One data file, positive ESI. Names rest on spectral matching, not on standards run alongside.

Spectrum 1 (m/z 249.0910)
91.0547 ... 9 <C7H7+>
105.0338 ... 41 <C7H5O+>
115.0545 ... 38 <C9H7+>
118.0780 ... 8
143.0492 ... 16 <C10H7O+>
161.0961 ... 28
178.0777 ... 7
190.0777 ... 18 <C15H10+•>
193.1012 ... 68 <C15H13+ (C2O2 lost)>
203.0855 ... 78 <C16H11+ (CH2O2 lost)>
204.0938 ... 18 <C16H12+•>
205.1012 ... 100 <C16H13+ (CO2 lost)>
221.0960 ... 81 <C16H13O+ (CO lost)>
249.0909 ... 34 <precursor>
ID: Ion formula C17H13O2+; adduct and structure open. Retention 40.3 min.

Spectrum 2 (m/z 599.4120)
72.0815 ... 25 <C4H10N+>
86.0970 ... 30 <C5H12N+>
255.1954 ... 100 <C15H27O3+>
256.1988 ... 25
309.2171 ... 32
323.2328 ... 47
327.2277 ... 26
341.2433 ... 15
422.3012 ... 20
436.3169 ... 25
440.3118 ... 29
469.3022 ... 18 <C23H41N4O6+>
511.3491 ... 32 <C26H47N4O6+ (C3H8N2O lost)>
554.3912 ... 24 <C28H52N5O6+ (CH3NO lost)>
ID: Ion C29H55N6O7+, likely [M+NH4]+ of C29H51N5O7; structure open. Likely class: Peptidomimetics. Retention 40.3 min.

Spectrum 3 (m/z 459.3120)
71.0862 ... 100 <C5H11+>
81.0705 ... 28 <C6H9+>
99.0809 ... 11 <C6H11O+>
163.1481 ... 13 <C12H19+>
165.1638 ... 17 <C12H21+>
213.1274 ... 12 <C15H17O+>
225.1274 ... 40 <C16H17O+>
243.1380 ... 31 <C16H19O2+>
395.2943 ... 31 <C27H39O2+ (CH2O2 + H2O lost)>
405.2787 ... 15 <C28H37O2+ (3 H2O lost)>
411.2894 ... 19 <C27H39O3+ (CH4O2 lost)>
413.3048 ... 43 <C27H41O3+ (CH2O2 lost)>
423.2892 ... 80 <C28H39O3+ (2 H2O lost)>
441.3000 ... 34 <C28H41O4+ (H2O lost)>
ID: Ion formula probably C28H43O5+. Retention 40.5 min.

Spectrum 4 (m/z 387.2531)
161.0961 ... 23 <C11H13O+>
173.1326 ... 23 <C13H17+>
187.1482 ... 27 <C14H19+>
225.1637 ... 31 <C17H21+>
255.1743 ... 36 <C18H23O+>
267.1743 ... 37 <C19H23O+>
281.2262 ... 21 <C21H29+>
291.2106 ... 26 <C22H27+ (C2H8O4 lost)>
299.0549 ... 24
309.1849 ... 23 <C21H25O2+ (C3H10O2 lost)>
309.2211 ... 100 <C22H29O+ (C2H6O3 lost)>
327.2317 ... 51 <C22H31O2+ (C2H4O2 lost)>
341.2110 ... 38 <C22H29O3+ (C2H6O lost)>
369.2423 ... 51 <C24H33O3+ (H2O lost)>
ID: Ion formula C24H35O4+; adduct and structure open. Retention 40.6 min.

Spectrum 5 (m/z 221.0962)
91.0547 ... 2 <C7H7+>
105.0339 ... 5 <C7H5O+>
115.0546 ... 10 <C9H7+>
143.0492 ... 10 <C10H7O+ (C6H6 lost)>
149.1326 ... 2
161.0598 ... 3
178.0779 ... 3
193.1013 ... 33 <C15H13+ (CO lost)>
193.1588 ... 2
194.1049 ... 2
203.0856 ... 10 <C16H11+ (H2O lost)>
203.1796 ... 2
205.1588 ... 3
221.0961 ... 100 <precursor>
ID: Ion formula C16H13O+; adduct and structure open. Retention 40.6 min.

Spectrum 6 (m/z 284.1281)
105.0339 ... 14 <C7H5O+>
160.9765 ... 3
193.1012 ... 12 <C15H13+ (C2H5NO3 lost)>
203.0855 ... 23 <C16H11+ (CH7NO3 lost)>
205.1012 ... 50 <C16H13+ (CH5NO3 lost)>
206.1046 ... 3
209.1325 ... 4 <C16H17+ (CHNO3 lost)>
221.0961 ... 69 <C16H13O+ (CH5NO2 lost)>
222.0995 ... 4
222.9686 ... 4
231.0806 ... 2
249.0909 ... 100 <C17H13O2+ (H2O + NH3 lost)>
250.0943 ... 8
267.1015 ... 24 <C17H15O3+ (NH3 lost)>
ID: Ion formula C17H18NO3+; adduct and structure open. Retention 40.7 min.

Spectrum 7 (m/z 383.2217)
221.1325 ... 19 <C17H17+>
225.1275 ... 15 <C16H17O+>
239.1429 ... 19 <C17H19O+>
239.1792 ... 16 <C18H23+>
267.1742 ... 48 <C19H23O+>
267.2105 ... 18 <C20H27+>
277.1950 ... 24 <C21H25+>
295.2055 ... 70 <C21H27O+ (C3H4O3 lost)>
305.1899 ... 56 <C22H25O+ (C2H6O3 lost)>
313.2160 ... 45 <C21H29O2+ (C3H2O2 lost)>
323.2003 ... 100 <C22H27O2+ (C2H4O2 lost)>
341.2110 ... 73 <C22H29O3+ (C2H2O lost)>
355.2265 ... 33 <C23H31O3+ (CO lost)>
383.2214 ... 24 <precursor>
ID: Ion formula C24H31O4+; adduct and structure open. Retention 40.8 min.

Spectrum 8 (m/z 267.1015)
91.0547 ... 5 <C7H7+>
105.0338 ... 27 <C7H5O+>
115.0544 ... 9 <C9H7+>
143.0491 ... 8 <C10H7O+>
190.0776 ... 6
193.1011 ... 40 <C15H13+ (C2H2O3 lost)>
203.0854 ... 47 <C16H11+ (CH2O2 + H2O lost)>
204.0942 ... 6
205.1010 ... 77 <C16H13+ (CH2O3 lost)>
206.1044 ... 4
221.0959 ... 100 <C16H13O+ (CH2O2 lost)>
222.0992 ... 5
231.0802 ... 4
249.0907 ... 38 <C17H13O2+ (H2O lost)>
ID: Ion formula C17H15O3+; adduct and structure open. Likely class: Dihydrofurans. Retention 40.8 min.

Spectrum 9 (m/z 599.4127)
72.0815 ... 33 <C4H10N+>
86.0970 ... 38 <C5H12N+>
185.1285 ... 23 <C9H17N2O2+>
255.1954 ... 25 <C15H27O3+>
309.2171 ... 87
327.2277 ... 76
398.2648 ... 33
422.3012 ... 63
440.3118 ... 100
469.3021 ... 35 <C23H41N4O6+>
511.3491 ... 90 <C26H47N4O6+ (C3H8N2O lost)>
537.3643 ... 24 <C28H49N4O6+ (CH6N2O lost)>
554.3911 ... 48 <C28H52N5O6+ (CH3NO lost)>
582.3860 ... 29 <C29H52N5O7+ (NH3 lost)>
ID: Ion C29H55N6O7+, likely [M+NH4]+ of C29H51N5O7; structure open. Likely class: Peptidomimetics. Retention 40.9 min.

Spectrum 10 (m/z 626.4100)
72.0815 ... 52 <C4H10N+>
86.0971 ... 34 <C5H12N+>
185.1284 ... 19 <C9H17N2O2+>
213.1598 ... 13 <C11H21N2O2+>
238.1801 ... 20 <C14H24NO2+>
301.1410 ... 36 <C13H21N2O6+>
309.2174 ... 14 <C17H29N2O3+>
309.2548 ... 19 <C18H33N2O2+>
337.2485 ... 100
355.2589 ... 16
422.3011 ... 13 <C23H40N3O4+>
440.3119 ... 20 <C23H42N3O5+>
450.3327 ... 30 <C25H44N3O4+>
511.3491 ... 21 <C26H47N4O6+>
ID: Ion C31H56N5O8+, likely [M+H]+ of C31H55N5O8; structure open. Retention 41.0 min.

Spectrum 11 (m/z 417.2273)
173.0962 ... 7 <C12H13O+>
187.1117 ... 12 <C13H15O+>
215.1431 ... 16 <C15H19O+>
229.1434 ... 17 <C12H21O4+>
299.0548 ... 11
321.1848 ... 14 <C22H25O2+ (C2H8O4 lost)>
339.1954 ... 12 <C22H27O3+ (C2H6O3 lost)>
349.1796 ... 36 <C23H25O3+ (CH8O3 lost)>
367.1901 ... 66 <C23H27O4+ (CH6O2 lost)>
368.1932 ... 6
383.2425 ... 13
385.2007 ... 100 <C23H29O5+ (CH4O lost)>
386.2039 ... 9
398.2325 ... 7
ID: Ion C24H33O6+, likely [M+H]+ of C24H32O6; structure open. Retention 41.0 min.

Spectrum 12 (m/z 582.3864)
72.0815 ... 51 <C4H10N+>
86.0970 ... 60 <C5H12N+>
161.0921 ... 25 <C6H13N2O3+>
185.1285 ... 26 <C9H17N2O2+>
309.2171 ... 100
327.2277 ... 100
370.2699 ... 23 <C19H36N3O4+>
398.2648 ... 32 <C20H36N3O5+>
422.3011 ... 38 <C23H40N3O4+>
440.3117 ... 73 <C23H42N3O5+>
441.3074 ... 26 <C22H41N4O5+>
469.3019 ... 18 <C23H41N4O6+>
511.3491 ... 34 <C26H47N4O6+ (C3H5NO lost)>
537.3646 ... 16 <C28H49N4O6+ (CH3NO lost)>
ID: Ion C29H52N5O7+, likely [M+H]+ of C29H51N5O7; structure open. Likely class: Peptidomimetics. Retention 41.0 min.

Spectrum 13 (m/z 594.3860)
72.0815 ... 58 <C4H10N+>
86.0970 ... 35 <C5H12N+>
161.0921 ... 16 <C6H13N2O3+>
185.1286 ... 23 <C9H17N2O2+>
213.1597 ... 15 <C11H21N2O2+>
222.1489 ... 28 <C13H20NO2+>
293.2224 ... 19 <C17H29N2O2+>
321.2172 ... 100
339.2278 ... 38
339.2525 ... 11 <C18H33N3O3+•>
410.2652 ... 12 <C21H36N3O5+>
434.3013 ... 30 <C24H40N3O4+>
452.3118 ... 31 <C24H42N3O5+>
523.3492 ... 11 <C27H47N4O6+ (C3H5NO lost)>
ID: Ion C30H52N5O7+, likely [M+H]+ of C30H51N5O7; structure open. Likely class: Peptidomimetics. Retention 41.0 min.
Possible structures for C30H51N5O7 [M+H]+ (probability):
0.12 CCCCCC=CCC1CC(=O)NCC(=O)NC(C(C)C)C(=O)NC(CC(C)C)C(=O)NC(C)C(=O)NC(C)C(=O)O1 (in silico)
0.88 something else

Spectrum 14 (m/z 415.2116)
213.1275 ... 32 <C15H17O+>
217.0860 ... 11 <C13H13O3+>
231.1381 ... 19 <C15H19O2+>
299.0553 ... 8
319.1329 ... 58 <C21H19O3+ (C3H12O3 lost)>
319.1691 ... 32 <C22H23O2+ (C2H8O4 lost)>
329.1537 ... 8 <C23H21O2+ (CH10O4 lost)>
337.1437 ... 14 <C21H21O4+ (C3H10O2 lost)>
337.1797 ... 18 <C22H25O3+ (C2H6O3 lost)>
347.1642 ... 54 <C23H23O3+ (CH8O3 lost)>
365.1747 ... 93 <C23H25O4+ (CH6O2 lost)>
383.1853 ... 100 <C23H27O5+ (CH4O lost)>
397.2006 ... 8 <C24H29O5+ (H2O lost)>
401.1959 ... 19 <C23H29O6+ (CH2 lost)>
ID: Ion formula C24H31O6+; adduct and structure open. Retention 41.2 min.

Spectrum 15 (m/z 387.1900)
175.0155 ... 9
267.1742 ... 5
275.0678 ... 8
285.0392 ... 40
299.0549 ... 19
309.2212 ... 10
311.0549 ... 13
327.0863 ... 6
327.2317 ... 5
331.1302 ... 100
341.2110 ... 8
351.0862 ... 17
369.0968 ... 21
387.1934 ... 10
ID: Unknown. Retention 41.2 min.

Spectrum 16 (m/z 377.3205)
69.0706 ... 7 <C5H9+>
81.0705 ... 2 <C6H9+>
83.0862 ... 3 <C6H11+>
100.1125 ... 10
109.1015 ... 2 <C8H13+>
149.1325 ... 2 <C11H17+>
157.1012 ... 14 <C12H13+>
159.1168 ... 14 <C12H15+>
171.1169 ... 6 <C13H15+>
197.1328 ... 2 <C15H17+>
251.1792 ... 3 <C19H23+>
253.1951 ... 5 <C19H25+>
255.1954 ... 8
377.3201 ... 100 <precursor>
ID: Ion formula C28H41+; adduct and structure open. Retention 41.3 min.
Possible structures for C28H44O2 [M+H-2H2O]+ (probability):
0.06 CC1=C(C=CC2=CCCC3(C)C2CCC3C(C)C=CC(C)C(C)C)CC(O)CC1O
0.05 CC(C)C(C)C=CC(C)C1CCC2C3=C(CCC21C)C1(C)CCC(O)CC1(O)C=C3 (in silico)
0.89 something else

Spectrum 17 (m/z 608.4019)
72.0815 ... 52 <C4H10N+>
86.0970 ... 30 <C5H12N+>
161.0921 ... 14 <C6H13N2O3+>
185.1285 ... 22 <C9H17N2O2+>
213.1595 ... 12 <C11H21N2O2+>
236.1645 ... 22 <C14H22NO2+>
254.1750 ... 14 <C14H24NO3+>
274.1759 ... 10 <C12H24N3O4+>
307.2380 ... 21 <C18H31N2O2+>
335.2330 ... 100 <C19H31N2O3+>
336.2362 ... 8
353.2444 ... 33 <C19H33N2O4+>
448.3170 ... 28 <C25H42N3O4+>
466.3276 ... 19 <C25H44N3O5+>
ID: Ion C31H54N5O7+, likely [M+H]+ of C31H53N5O7; structure open. Retention 41.3 min.

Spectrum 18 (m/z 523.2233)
212.1070 ... 27 <C14H14NO+>
214.1225 ... 100 <C14H16NO+>
226.0499 ... 35 <C13H8NO3+>
242.1175 ... 26 <C15H16NO2+>
286.1226 ... 19 <C20H16NO+>
396.1101 ... 22 <C24H16N2O4+•>
397.1179 ... 28 <C24H17N2O4+>
431.1390 ... 24
449.1496 ... 50 <C28H21N2O4+ (C4H10O lost)>
465.1808 ... 21 <C29H25N2O4+ (C3H6O lost)>
477.2171 ... 21 <C31H29N2O3+ (CH2O2 lost)>
487.2014 ... 33 <C32H27N2O3+ (2 H2O lost)>
505.2121 ... 70 <C32H29N2O4+ (H2O lost)>
523.2227 ... 31 <precursor>
ID: Ion C32H31N2O5+; neutral C32H30N2O5, RDBE 19; structure open. Retention 41.4 min.

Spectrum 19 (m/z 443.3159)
69.0706 ... 41 <C5H9+>
95.0860 ... 68 <C7H11+>
113.0964 ... 97 <C7H13O+>
147.1168 ... 44 <C11H15+>
241.1584 ... 54 <C17H21O+>
255.1743 ... 39 <C18H23O+>
283.1691 ... 49 <C19H23O2+>
315.2316 ... 100 <C21H31O2+>
325.1796 ... 42
349.1432 ... 81
389.1744 ... 93
407.1851 ... 85
425.1956 ... 51
443.3157 ... 65 <precursor>
ID: Ion formula C28H43O4+; adduct and structure open. Retention 41.4 min.

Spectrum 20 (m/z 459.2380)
71.0862 ... 12
81.0705 ... 9
173.0961 ... 18 <C12H13O+>
215.1430 ... 15 <C15H19O+>
283.1691 ... 11 <C19H23O2+>
311.1640 ... 17 <C20H23O3+>
363.1951 ... 50 <C24H27O3+ (C2H8O4 lost)>
367.1902 ... 12 <C23H27O4+ (C3H8O3 lost)>
373.1797 ... 10 <C25H25O3+ (CH10O4 lost)>
381.2057 ... 11 <C24H29O4+ (C2H6O3 lost)>
391.1900 ... 100 <C25H27O4+ (CH8O3 lost)>
405.2057 ... 25 <C26H29O4+ (3 H2O lost)>
409.2006 ... 25 <C25H29O5+ (CH6O2 lost)>
423.2893 ... 9
ID: C26H34O7, [M+H]+: Preaustinoid A2 or an isomer (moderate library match). C=C1C2(C)CC3C4(C)C=CC(=O)OC(C)(C)C4CCC3(C)C1(C(=O)OC)C(=O)C(C)(O)C2=O. Retention 41.5 min.

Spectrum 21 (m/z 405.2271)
211.1482 ... 10 <C16H19+>
239.1794 ... 9 <C18H23+>
267.1743 ... 28 <C19H23O+>
269.1899 ... 6 <C19H25O+>
285.1849 ... 25 <C19H25O2+>
299.2007 ... 21 <C20H27O2+>
309.1849 ... 25 <C21H25O2+ (C2H8O4 lost)>
311.2005 ... 16 <C21H27O2+ (C2H6O4 lost)>
313.2162 ... 7 <C21H29O2+ (C2H4O4 lost)>
327.1954 ... 22 <C21H27O3+ (C2H6O3 lost)>
329.2112 ... 10 <C21H29O3+ (C2H4O3 lost)>
341.2111 ... 100 <C22H29O3+ (CH2O2 + H2O lost)>
343.2268 ... 25 <C22H31O3+ (CH2O3 lost)>
359.2216 ... 16 <C22H31O4+ (CH2O2 lost)>
ID: Ion formula C23H33O6+; adduct and structure open. Retention 41.6 min.

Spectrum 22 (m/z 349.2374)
97.1017 ... 31 <C7H13+>
107.0859 ... 35 <C8H11+>
123.1170 ... 30 <C9H15+>
133.1013 ... 28 <C10H13+>
135.1169 ... 39 <C10H15+>
147.1168 ... 46 <C11H15+>
187.0754 ... 93 <C12H11O2+>
189.0910 ... 35 <C12H13O2+>
191.1066 ... 42 <C12H15O2+>
217.0495 ... 42
217.1951 ... 62 <C16H25+>
231.1379 ... 49 <C15H19O2+>
313.2161 ... 41 <C21H29O2+ (2 H2O lost)>
331.2267 ... 100 <C21H31O3+ (H2O lost)>
ID: Ion formula C21H33O4+; adduct and structure open. Likely class: Prenol lipids. Retention 41.7 min.

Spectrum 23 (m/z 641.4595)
72.0815 ... 48 <C4H10N+>
86.0970 ... 29 <C5H12N+>
185.1284 ... 23 <C9H17N2O2+>
299.2214 ... 47
317.6778 ... 91
323.2328 ... 100
341.2433 ... 88
412.2802 ... 25
436.3167 ... 65
454.3273 ... 96
483.3176 ... 22 <C24H43N4O6+>
525.3645 ... 90 <C27H49N4O6+>
568.4067 ... 33 <C29H54N5O6+ (C3H7NO lost)>
596.4014 ... 29 <C30H54N5O7+ (C2H7N lost)>
ID: Ion C32H61N6O7+, likely [M+NH4]+ of C32H57N5O7; structure open. Likely class: Peptidomimetics. Retention 41.7 min.

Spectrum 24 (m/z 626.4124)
72.0815 ... 96 <C4H10N+>
86.0970 ... 52 <C5H12N+>
177.0870 ... 24 <C6H13N2O4+>
201.1233 ... 22 <C9H17N2O3+>
238.1801 ... 30 <C14H24NO2+>
256.1905 ... 23
272.1603 ... 16 <C12H22N3O4+>
301.1408 ... 17 <C13H21N2O6+>
309.2539 ... 27 <C18H33N2O2+>
335.2327 ... 17
337.2484 ... 100
355.2589 ... 30
396.2491 ... 32 <C20H34N3O5+>
450.3324 ... 18 <C25H44N3O4+>
ID: Ion C31H56N5O8+, likely [M+H]+ of C31H55N5O8; structure open. Retention 41.8 min.

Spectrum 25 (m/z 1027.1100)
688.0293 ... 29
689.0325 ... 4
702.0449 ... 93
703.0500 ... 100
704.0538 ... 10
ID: No annotation. Retention 42.0 min.

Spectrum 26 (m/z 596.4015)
72.0814 ... 82 <C4H10N+>
86.0970 ... 46 <C5H12N+>
161.0919 ... 22 <C6H13N2O3+>
185.1284 ... 26 <C9H17N2O2+>
213.1595 ... 19 <C11H21N2O2+>
224.1643 ... 21 <C13H22NO2+>
242.1748 ... 19
295.2378 ... 17
323.2325 ... 100
341.2431 ... 86
412.2802 ... 20 <C21H38N3O5+>
436.3165 ... 33 <C24H42N3O4+>
454.3271 ... 49 <C24H44N3O5+>
525.3644 ... 21 <C27H49N4O6+ (C3H5NO lost)>
ID: Ion C30H54N5O7+, likely [M+H]+ of C30H53N5O7; structure open. Likely class: Peptidomimetics. Retention 42.1 min.

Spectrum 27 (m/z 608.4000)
72.0814 ... 58 <C4H10N+>
86.0970 ... 30 <C5H12N+>
161.0919 ... 13 <C6H13N2O3+>
185.1284 ... 25 <C9H17N2O2+>
213.1596 ... 13 <C11H21N2O2+>
236.1643 ... 46
254.1748 ... 22
307.2377 ... 24
309.6888 ... 19
310.1902 ... 13 <C16H26N2O4+•>
335.2325 ... 100
353.2437 ... 41 <C19H33N2O4+>
448.3166 ... 27 <C25H42N3O4+>
466.3272 ... 23 <C25H44N3O5+>
ID: Ion C31H54N5O7+, likely [M+H]+ of C31H53N5O7; structure open. Likely class: Peptidomimetics. Retention 42.2 min.

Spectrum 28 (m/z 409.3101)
93.0704 ... 16 <C7H9+>
107.0859 ... 17 <C8H11+>
133.1013 ... 12 <C10H13+>
147.1168 ... 50 <C11H15+>
149.1325 ... 100 <C11H17+>
161.1325 ... 26 <C12H17+>
163.1481 ... 30 <C12H19+>
173.1325 ... 18 <C13H17+>
191.1430 ... 49 <C13H19O+>
217.1587 ... 39 <C15H21O+>
243.1744 ... 15 <C17H23O+>
267.1743 ... 13 <C19H23O+>
391.2994 ... 24 <C28H39O+ (H2O lost)>
409.3099 ... 18 <precursor>
ID: Ion formula C28H41O2+; adduct and structure open. Retention 42.4 min.

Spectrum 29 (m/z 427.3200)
133.1013 ... 11 <C10H13+>
147.1169 ... 31 <C11H15+>
149.1325 ... 14 <C11H17+>
161.1325 ... 17 <C12H17+>
163.1481 ... 9 <C12H19+>
165.1275 ... 100 <C11H17O+>
173.1326 ... 11 <C13H17+>
191.1431 ... 16 <C13H19O+>
217.1587 ... 14 <C15H21O+>
243.1743 ... 12 <C17H23O+>
285.1849 ... 11 <C19H25O2+>
329.1747 ... 11
391.2995 ... 23 <C28H39O+ (2 H2O lost)>
409.3102 ... 14 <C28H41O2+ (H2O lost)>
ID: Ion formula C28H43O3+; adduct and structure open. Retention 42.5 min.

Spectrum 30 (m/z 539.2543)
158.0965 ... 24 <C11H12N+>
212.1070 ... 77 <C14H14NO+>
214.1228 ... 24 <C14H16NO+>
216.0656 ... 22 <C12H10NO3+>
222.0914 ... 100 <C15H12NO+>
317.6779 ... 27
406.1674 ... 22 <C24H24NO5+>
415.2167 ... 29 <C30H27N2+>
443.2119 ... 29 <C31H27N2O+ (C2H8O4 lost)>
461.2224 ... 26 <C31H29N2O2+ (C2H6O3 lost)>
471.2072 ... 44 <C32H27N2O2+ (CH8O3 lost)>
503.2328 ... 28 <C33H31N2O3+ (2 H2O lost)>
521.2438 ... 25 <C33H33N2O4+ (H2O lost)>
539.2542 ... 55 <precursor>
ID: Ion C33H35N2O5+, likely [M+H]+ of C33H34N2O5; structure open. Retention 42.6 min.

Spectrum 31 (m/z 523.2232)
158.0965 ... 9 <C11H12N+>
174.0914 ... 41 <C11H12NO+>
184.0734 ... 100 <C4H11FN3O4+>
185.0768 ... 41
186.0777 ... 29
421.1547 ... 15
431.1390 ... 18 <C23H18FN5O3+•>
436.1416 ... 10
449.1495 ... 45 <C21H18FN8O3+ (C4H10O lost)>
467.1602 ... 11 <C21H20FN8O4+ (C4H8 lost)>
477.2170 ... 12 <C24H26FN8O2+ (CH2O2 lost)>
487.2017 ... 16 <C25H24FN8O2+ (2 H2O lost)>
505.2121 ... 27 <C25H26FN8O3+ (H2O lost)>
523.2228 ... 47 <precursor>
ID: Best formula C25H27FN8O4 as [M+H]+; not identified further. Retention 42.7 min.

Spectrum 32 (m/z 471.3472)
95.0861 ... 9 <C7H11+>
109.1016 ... 14 <C8H13+>
127.1119 ... 12 <C8H15O+>
135.1169 ... 10 <C10H15+>
179.1067 ... 46 <C11H15O2+>
181.1224 ... 58 <C11H17O2+>
189.1638 ... 10 <C14H21+>
205.1588 ... 14 <C14H21O+>
291.2317 ... 10 <C19H31O2+>
299.2585 ... 8 <C18H35O3+>
309.6892 ... 9
435.3258 ... 17 <C30H43O2+ (2 H2O lost)>
453.3363 ... 100 <C30H45O3+ (H2O lost)>
471.3479 ... 36 <precursor>
ID: Ion formula C30H47O4+; adduct and structure open. Retention 43.0 min.

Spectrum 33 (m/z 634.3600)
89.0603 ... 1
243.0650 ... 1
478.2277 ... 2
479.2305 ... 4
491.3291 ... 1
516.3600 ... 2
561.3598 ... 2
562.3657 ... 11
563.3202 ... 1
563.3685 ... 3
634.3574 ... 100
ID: No annotation. Retention 43.3 min.

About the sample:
Source: Aspergillus nidulans
Instrument: Q Exactive
Preparation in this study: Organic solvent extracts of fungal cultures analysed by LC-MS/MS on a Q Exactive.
Study design: Aspergillus nidulans wild type is compared with a strain in which the histone deacetylase RpdA is knocked down, to see how HDAC loss changes the secondary metabolome. Three biological replicates of each strain were extracted with organic solvent.
Extract: organic solvent extract
Strain: FGSC A4
Genotype: wild type
Title: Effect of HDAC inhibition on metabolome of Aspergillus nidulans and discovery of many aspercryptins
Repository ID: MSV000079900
